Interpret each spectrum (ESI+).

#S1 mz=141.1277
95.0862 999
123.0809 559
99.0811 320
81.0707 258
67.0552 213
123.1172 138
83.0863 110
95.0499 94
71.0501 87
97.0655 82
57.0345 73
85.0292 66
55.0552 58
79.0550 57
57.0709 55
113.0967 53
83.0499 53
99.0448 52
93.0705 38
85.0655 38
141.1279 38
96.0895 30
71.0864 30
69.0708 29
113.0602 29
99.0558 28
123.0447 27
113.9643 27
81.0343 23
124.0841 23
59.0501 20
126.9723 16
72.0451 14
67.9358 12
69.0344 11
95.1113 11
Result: Likely formula C9H16O ([M+H]+, ion C9H17O+). It comes off at 11.8 min.

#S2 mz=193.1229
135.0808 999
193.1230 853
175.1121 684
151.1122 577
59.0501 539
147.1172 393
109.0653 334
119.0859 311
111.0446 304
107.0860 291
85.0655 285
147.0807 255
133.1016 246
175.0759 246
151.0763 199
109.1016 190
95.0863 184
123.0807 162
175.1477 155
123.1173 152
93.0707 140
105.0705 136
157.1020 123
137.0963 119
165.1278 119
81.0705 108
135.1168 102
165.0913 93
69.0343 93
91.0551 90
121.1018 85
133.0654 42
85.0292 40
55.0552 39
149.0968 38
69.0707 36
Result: Composition C12H17O2+; not identified further. It comes off at 11.8 min.

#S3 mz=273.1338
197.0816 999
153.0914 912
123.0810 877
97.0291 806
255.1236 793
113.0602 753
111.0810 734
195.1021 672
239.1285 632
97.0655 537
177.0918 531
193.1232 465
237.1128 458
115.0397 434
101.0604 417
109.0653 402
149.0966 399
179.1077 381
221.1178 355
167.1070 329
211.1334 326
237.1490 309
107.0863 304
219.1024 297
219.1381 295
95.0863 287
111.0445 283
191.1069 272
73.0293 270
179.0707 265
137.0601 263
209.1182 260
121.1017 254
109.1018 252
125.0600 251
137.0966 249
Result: Likely formula C13H20O6 ([M+H]+, ion C13H21O6+). It comes off at 11.8 min.

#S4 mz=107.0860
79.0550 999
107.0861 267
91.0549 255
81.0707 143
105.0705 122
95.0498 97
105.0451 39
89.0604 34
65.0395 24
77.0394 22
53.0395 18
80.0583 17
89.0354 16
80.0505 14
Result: Ion formula probably C8H11+. It comes off at 11.8 min.

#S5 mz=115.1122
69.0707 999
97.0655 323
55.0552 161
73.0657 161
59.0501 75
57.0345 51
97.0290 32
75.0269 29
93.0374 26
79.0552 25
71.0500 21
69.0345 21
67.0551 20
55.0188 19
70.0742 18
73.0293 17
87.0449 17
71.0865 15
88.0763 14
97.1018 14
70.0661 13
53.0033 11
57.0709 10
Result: Likely formula C7H14O ([M+H]+, ion C7H15O+). Likely class: Organooxygen compounds. It comes off at 11.8 min.

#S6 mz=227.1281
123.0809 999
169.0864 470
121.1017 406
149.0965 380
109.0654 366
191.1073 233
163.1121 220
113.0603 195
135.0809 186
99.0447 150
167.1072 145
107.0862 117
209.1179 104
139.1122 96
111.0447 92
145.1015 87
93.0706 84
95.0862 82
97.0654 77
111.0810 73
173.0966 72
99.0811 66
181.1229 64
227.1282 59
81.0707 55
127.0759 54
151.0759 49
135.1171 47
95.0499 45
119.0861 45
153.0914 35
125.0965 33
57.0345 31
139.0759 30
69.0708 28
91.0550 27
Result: Likely formula C12H18O4 ([M+H]+, ion C12H19O4+). It comes off at 11.8 min.

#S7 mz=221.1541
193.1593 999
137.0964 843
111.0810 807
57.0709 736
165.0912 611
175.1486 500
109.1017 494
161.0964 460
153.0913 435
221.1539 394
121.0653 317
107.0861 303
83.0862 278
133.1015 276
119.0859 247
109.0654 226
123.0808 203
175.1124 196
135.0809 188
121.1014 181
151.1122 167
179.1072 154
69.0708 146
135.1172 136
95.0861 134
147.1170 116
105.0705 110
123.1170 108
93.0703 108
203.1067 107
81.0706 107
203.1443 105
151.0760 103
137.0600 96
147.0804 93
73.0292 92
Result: Composition C14H21O2+; not identified further. It comes off at 11.8 min.

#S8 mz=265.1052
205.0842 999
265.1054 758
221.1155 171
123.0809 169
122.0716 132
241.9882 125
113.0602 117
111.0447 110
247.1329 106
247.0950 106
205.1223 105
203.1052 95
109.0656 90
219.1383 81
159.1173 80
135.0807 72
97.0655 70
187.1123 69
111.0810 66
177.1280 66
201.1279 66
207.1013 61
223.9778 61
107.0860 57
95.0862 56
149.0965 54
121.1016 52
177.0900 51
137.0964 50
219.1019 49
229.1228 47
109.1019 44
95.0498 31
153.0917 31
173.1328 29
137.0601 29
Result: Likely formula C12H18O5 ([M+Na]+, ion C12H18NaO5+). It comes off at 11.8 min.

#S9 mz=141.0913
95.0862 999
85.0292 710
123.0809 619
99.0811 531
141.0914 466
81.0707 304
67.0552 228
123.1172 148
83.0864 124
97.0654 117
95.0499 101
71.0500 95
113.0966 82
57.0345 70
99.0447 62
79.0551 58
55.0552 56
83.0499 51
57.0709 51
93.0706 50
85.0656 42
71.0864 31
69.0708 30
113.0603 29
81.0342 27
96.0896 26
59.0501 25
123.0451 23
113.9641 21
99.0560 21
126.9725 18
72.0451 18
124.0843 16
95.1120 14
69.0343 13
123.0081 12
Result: Composition C8H13O2+; not identified further. It comes off at 11.9 min.

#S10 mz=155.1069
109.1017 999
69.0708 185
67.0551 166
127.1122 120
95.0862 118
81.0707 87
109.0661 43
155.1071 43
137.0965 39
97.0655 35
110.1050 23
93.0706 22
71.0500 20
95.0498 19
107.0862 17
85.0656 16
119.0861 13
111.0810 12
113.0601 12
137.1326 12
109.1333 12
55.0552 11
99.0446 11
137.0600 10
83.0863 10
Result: Composition C9H15O2+; not identified further. It comes off at 11.9 min.

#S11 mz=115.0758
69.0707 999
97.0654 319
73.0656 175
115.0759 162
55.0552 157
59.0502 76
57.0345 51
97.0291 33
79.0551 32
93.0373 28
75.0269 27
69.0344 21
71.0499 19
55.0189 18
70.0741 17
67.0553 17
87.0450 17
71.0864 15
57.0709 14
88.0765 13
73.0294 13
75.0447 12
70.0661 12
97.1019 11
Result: Composition C6H11O2+; not identified further. Likely class: Lactones. It comes off at 11.9 min.

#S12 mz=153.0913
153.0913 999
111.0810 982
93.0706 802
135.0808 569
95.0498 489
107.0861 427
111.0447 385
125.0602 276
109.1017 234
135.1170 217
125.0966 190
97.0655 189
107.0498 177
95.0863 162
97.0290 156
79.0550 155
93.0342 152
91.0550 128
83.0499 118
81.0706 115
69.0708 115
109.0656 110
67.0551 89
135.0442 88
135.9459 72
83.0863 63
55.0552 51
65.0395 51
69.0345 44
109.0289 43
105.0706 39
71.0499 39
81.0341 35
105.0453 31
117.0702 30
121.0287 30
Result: Composition C9H13O2+; not identified further. It comes off at 11.9 min.

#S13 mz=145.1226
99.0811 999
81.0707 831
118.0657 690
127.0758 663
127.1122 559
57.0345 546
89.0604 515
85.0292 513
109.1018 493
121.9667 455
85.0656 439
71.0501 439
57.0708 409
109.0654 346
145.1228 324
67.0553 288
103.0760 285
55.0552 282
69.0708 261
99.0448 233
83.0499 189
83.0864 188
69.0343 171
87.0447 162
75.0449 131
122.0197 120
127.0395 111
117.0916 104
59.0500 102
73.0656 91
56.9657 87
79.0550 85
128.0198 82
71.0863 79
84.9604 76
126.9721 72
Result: Likely formula C8H16O2 ([M+H]+, ion C8H17O2+). It comes off at 11.9 min.

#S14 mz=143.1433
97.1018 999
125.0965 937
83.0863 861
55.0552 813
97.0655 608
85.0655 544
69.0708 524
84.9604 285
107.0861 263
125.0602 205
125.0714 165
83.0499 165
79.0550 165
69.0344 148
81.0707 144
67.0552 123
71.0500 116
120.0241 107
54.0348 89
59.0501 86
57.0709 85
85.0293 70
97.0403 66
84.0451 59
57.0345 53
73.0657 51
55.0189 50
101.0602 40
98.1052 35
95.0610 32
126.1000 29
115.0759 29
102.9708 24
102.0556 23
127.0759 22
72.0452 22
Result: Likely formula C9H18O ([M+H]+, ion C9H19O+). It comes off at 11.9 min.

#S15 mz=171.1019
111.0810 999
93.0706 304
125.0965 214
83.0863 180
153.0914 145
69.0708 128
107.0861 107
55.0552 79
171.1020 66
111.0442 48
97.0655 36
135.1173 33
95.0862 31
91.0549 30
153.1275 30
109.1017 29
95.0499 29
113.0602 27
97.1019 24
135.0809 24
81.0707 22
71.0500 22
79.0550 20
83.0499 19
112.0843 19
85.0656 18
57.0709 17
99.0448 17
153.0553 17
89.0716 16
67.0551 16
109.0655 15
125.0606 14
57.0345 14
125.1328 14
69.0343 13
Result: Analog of 6-[(2Z)-pent-2-en-1-yl]oxan-2-one (CCC=CCC1CCCC(=O)O1); mass difference +1.9793, +O -CH2. Ion C9H15O3+, neutral C9H14O3. The link is tentative. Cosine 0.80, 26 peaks. It comes off at 11.9 min.

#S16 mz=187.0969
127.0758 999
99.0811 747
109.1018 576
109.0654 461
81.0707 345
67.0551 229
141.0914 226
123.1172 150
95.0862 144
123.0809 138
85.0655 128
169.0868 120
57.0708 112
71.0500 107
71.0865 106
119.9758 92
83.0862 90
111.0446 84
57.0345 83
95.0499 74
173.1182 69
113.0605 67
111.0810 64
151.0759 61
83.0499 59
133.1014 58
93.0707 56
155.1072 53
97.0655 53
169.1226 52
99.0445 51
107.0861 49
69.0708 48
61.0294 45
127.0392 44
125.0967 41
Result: Likely formula C9H14O4 ([M+H]+, ion C9H15O4+). It comes off at 11.9 min.

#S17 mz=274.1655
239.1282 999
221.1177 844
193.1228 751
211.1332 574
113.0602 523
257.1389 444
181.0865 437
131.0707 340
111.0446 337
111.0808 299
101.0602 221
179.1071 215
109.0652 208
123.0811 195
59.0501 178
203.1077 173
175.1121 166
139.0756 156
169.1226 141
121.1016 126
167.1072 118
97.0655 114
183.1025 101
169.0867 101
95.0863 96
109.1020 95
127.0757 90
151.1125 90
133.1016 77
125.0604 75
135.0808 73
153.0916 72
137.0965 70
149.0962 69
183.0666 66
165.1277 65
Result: Composition C13H24NO5+; not identified further. It comes off at 11.9 min.

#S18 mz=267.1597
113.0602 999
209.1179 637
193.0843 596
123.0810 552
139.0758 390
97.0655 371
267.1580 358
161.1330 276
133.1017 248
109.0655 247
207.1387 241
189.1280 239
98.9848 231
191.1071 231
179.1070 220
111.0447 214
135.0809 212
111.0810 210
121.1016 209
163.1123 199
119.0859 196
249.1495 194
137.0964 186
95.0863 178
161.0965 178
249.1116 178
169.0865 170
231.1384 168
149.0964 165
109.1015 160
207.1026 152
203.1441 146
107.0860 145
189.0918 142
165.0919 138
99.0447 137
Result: Composition C15H23O4+; not identified further. It comes off at 11.9 min.

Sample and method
Source given for the study: C57BL/6
Mass spectrometer: Q-Exactive
Study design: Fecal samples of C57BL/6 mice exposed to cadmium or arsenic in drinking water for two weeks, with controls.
Method: nanoLC Q-Exactive positive DDA
Study: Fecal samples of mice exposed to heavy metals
